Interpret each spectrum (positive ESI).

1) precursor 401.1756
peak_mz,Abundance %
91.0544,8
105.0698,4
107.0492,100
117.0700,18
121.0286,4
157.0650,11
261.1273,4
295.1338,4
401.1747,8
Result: Precursor ion composition C26H25O4+; no structure assigned. Retention 8.1 min.
Peaks:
- 91.0544 = C7H7+
- 107.0492 = C7H7O+
- 117.0700 = C9H9+
- 157.0650 = C11H9O+
- 401.1747 = C26H25O4+ precursor

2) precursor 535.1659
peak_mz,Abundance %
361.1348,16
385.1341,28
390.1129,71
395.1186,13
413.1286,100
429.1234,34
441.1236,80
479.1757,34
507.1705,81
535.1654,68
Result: C35H23N2O4+; most likely C35H22N2O4 as [M+H]+. No structure assigned. Retention 8.2 min.
Peaks:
- 361.1348 = C25H17N2O+
- 385.1341 = C27H17N2O+
- 390.1129 = C26H16NO3+
- 395.1186 = C28H15N2O+
- 413.1286 = C28H17N2O2+
- 429.1234 = C28H17N2O3+
- 441.1236 = C29H17N2O3+ (loss of C6H6O)
- 479.1757 = C33H23N2O2+ (loss of C2O2)
- 507.1705 = C34H23N2O3+ (loss of CO)
- 535.1654 = C35H23N2O4+ precursor
Possible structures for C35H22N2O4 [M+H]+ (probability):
- O=C1C(=Cc2ccc(O)cc2)c2[nH]c3ccccc3c2C1=C1C(=O)C(c2ccc(O)cc2)c2[nH]c3ccccc3c21 (in silico): 0.14
- something else: 0.86

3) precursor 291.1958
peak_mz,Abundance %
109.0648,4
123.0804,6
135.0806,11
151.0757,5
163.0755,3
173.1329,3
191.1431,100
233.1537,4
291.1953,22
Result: Ion formula C18H27O3+; adduct and structure open. Retention 8.3 min.
Peaks:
- 123.0804 = C8H11O+
- 135.0806 = C9H11O+
- 151.0757 = C9H11O2+
- 191.1431 = C13H19O+
- 233.1537 = C15H21O2+ (loss of C3H6O)
- 291.1953 = C18H27O3+ precursor

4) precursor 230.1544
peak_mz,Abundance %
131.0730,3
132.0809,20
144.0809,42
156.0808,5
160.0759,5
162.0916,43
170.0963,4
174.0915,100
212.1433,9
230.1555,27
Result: C15H20NO+; most likely C15H19NO as [M+H]+. No structure assigned. Retention 8.3 min.
Peaks:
- 132.0809 = C9H10N+ (loss of C6H10O)
- 144.0809 = C10H10N+ (loss of C5H10O)
- 156.0808 = C11H10N+ (loss of C4H10O)
- 160.0759 = C10H10NO+ (loss of C5H10)
- 162.0916 = C10H12NO+ (loss of C5H8)
- 174.0915 = C11H12NO+ (loss of C4H8)
- 212.1433 = C15H18N+ (loss of H2O)
- 230.1555 = C15H20NO+ precursor
Possible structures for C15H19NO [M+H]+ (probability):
- CC(C)=CCC12CCOC1Nc1ccccc12: 0.29
- 6-prenyltryptophol, CC(C)=CCc1ccc2c(CCO)c[nH]c2c1: 0.15
- 5-Prenyltryptophol, CC(C)=CCc1ccc2[nH]cc(CCO)c2c1: 0.09
- C=CC(C)(C)C12CCOC1Nc1ccccc12: 0.08
- C=CC(C)(C)c1[nH]c2ccccc2c1CCO (in silico): 0.03
- something else: 0.36

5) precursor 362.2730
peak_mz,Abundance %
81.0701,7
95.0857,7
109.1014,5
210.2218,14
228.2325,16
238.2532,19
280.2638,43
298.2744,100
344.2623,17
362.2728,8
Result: Ion formula C19H40NO3S+; adduct and structure open. Class: Carboxylic acids and derivatives. Retention 8.4 min.
Peaks:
- 81.0701 = C6H9+
- 95.0857 = C7H11+
- 109.1014 = C8H13+
- 210.2218 = C14H28N+
- 228.2325 = C14H30NO+
- 238.2532 = C16H32N+
- 280.2638 = C18H34NO+ (loss of CH6O2S)
- 298.2744 = C18H36NO2+ (loss of CH4OS)
- 344.2623 = C19H38NO2S+ (loss of H2O)
- 362.2728 = C19H40NO3S+ precursor

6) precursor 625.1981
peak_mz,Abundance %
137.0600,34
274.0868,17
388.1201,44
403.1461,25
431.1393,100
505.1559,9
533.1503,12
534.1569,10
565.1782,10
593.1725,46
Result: C38H29N2O7+; most likely C38H28N2O7 as [M+H]+. No structure assigned. Retention 8.4 min.
Peaks:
- 137.0600 = C8H9O2+
- 274.0868 = C18H12NO2+
- 388.1201 = C23H18NO5+
- 403.1461 = C27H19N2O2+
- 431.1393 = C28H19N2O3+
- 505.1559 = C34H21N2O3+
- 533.1503 = C35H21N2O4+ (loss of C3H8O3)
- 534.1569 = C32H24NO7+ (loss of C6H5N)
- 565.1782 = C36H25N2O5+ (loss of C2H4O2)
- 593.1725 = C37H25N2O6+ (loss of CH4O)
Possible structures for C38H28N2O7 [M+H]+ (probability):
- COC(c1ccc(O)cc1)C1(OC)C(=O)C(=C2C(=O)C(=Cc3ccc(O)cc3O)c3[nH]c4ccccc4c32)c2c1[nH]c1ccccc21 (in silico): 0.11
- COC(c1ccc(O)cc1)C1(OC)C(=O)C(=C2C(=O)C(=Cc3ccc(O)c(O)c3)c3[nH]c4ccccc4c32)c2c1[nH]c1ccccc21 (in silico): 0.03
- something else: 0.86

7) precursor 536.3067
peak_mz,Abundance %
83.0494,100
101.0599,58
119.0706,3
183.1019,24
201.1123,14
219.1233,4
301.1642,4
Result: C25H46NO11+; most likely C25H42O11 as [M+NH4]+. No structure assigned. Retention 8.5 min.
Peaks:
- 83.0494 = C5H7O+
- 101.0599 = C5H9O2+
- 183.1019 = C10H15O3+
- 201.1123 = C10H17O4+
- 301.1642 = C15H25O6+

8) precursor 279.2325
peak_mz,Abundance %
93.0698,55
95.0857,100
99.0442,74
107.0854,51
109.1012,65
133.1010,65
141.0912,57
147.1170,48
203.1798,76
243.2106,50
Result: Ion formula C18H31O2+; adduct and structure open. Retention 8.7 min.
Peaks:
- 93.0698 = C7H9+
- 95.0857 = C7H11+
- 99.0442 = C5H7O2+
- 107.0854 = C8H11+
- 109.1012 = C8H13+
- 133.1010 = C10H13+
- 141.0912 = C8H13O2+
- 147.1170 = C11H15+
- 203.1798 = C15H23+ (loss of C3H8O2)
- 243.2106 = C18H27+ (loss of 2 H2O)

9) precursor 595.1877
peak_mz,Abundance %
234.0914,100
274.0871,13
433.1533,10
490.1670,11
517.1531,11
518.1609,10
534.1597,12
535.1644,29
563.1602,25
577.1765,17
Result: C37H27N2O6+; most likely C37H26N2O6 as [M+H]+. No structure assigned. Retention 8.7 min.
Peaks:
- 234.0914 = C16H12NO+
- 274.0871 = C18H12NO2+
- 433.1533 = C28H21N2O3+
- 490.1670 = C31H24NO5+
- 517.1531 = C35H21N2O3+ (loss of C2H6O3)
- 518.1609 = C32H24NO6+ (loss of C5H3N)
- 534.1597 = C35H22N2O4+•
- 535.1644 = C35H23N2O4+ (loss of C2H4O2)
- 563.1602 = C36H23N2O5+ (loss of CH4O)
- 577.1765 = C37H25N2O5+ (loss of H2O)

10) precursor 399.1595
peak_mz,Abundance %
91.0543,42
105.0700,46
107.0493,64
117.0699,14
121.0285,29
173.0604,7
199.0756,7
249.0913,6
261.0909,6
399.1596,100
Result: C26H23O4+; most likely C26H22O4 as [M+H]+. No structure assigned. Retention 8.8 min.
Peaks:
- 91.0543 = C7H7+
- 105.0700 = C8H9+
- 107.0493 = C7H7O+
- 117.0699 = C9H9+
- 121.0285 = C7H5O2+
- 173.0604 = C11H9O2+
- 199.0756 = C13H11O2+
- 249.0913 = C17H13O2+
- 261.0909 = C18H13O2+
- 399.1596 = C26H23O4+ precursor

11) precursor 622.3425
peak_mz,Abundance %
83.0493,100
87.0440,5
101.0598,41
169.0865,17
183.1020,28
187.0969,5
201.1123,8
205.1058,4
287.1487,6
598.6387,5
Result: C29H52NO13+; most likely C29H48O13 as [M+NH4]+. No structure assigned. Retention 8.9 min.
Peaks:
- 83.0493 = C5H7O+
- 87.0440 = C4H7O2+
- 101.0598 = C5H9O2+
- 169.0865 = C9H13O3+
- 183.1020 = C10H15O3+
- 187.0969 = C9H15O4+
- 201.1123 = C10H17O4+
- 287.1487 = C14H23O6+

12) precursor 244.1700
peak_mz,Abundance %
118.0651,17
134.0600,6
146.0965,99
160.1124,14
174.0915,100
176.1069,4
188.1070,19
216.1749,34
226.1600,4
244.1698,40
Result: C16H22NO+; most likely C16H21NO as [M+H]+. No structure assigned. Retention 9.0 min.
Peaks:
- 118.0651 = C8H8N+
- 134.0600 = C8H8NO+
- 146.0965 = C10H12N+ (loss of C6H10O)
- 160.1124 = C11H14N+ (loss of C5H8O)
- 174.0915 = C11H12NO+ (loss of C5H10)
- 176.1069 = C11H14NO+ (loss of C5H8)
- 188.1070 = C12H14NO+ (loss of C4H8)
- 216.1749 = C15H22N+ (loss of CO)
- 226.1600 = C16H20N+ (loss of H2O)
- 244.1698 = C16H22NO+ precursor

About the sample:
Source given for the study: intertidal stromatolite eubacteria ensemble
Mass spectrometer: Q Exactive
Preparation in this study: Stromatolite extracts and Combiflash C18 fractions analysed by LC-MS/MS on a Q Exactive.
Material: stromatolite
Flag: 3
Setting: intertidal pool
Title: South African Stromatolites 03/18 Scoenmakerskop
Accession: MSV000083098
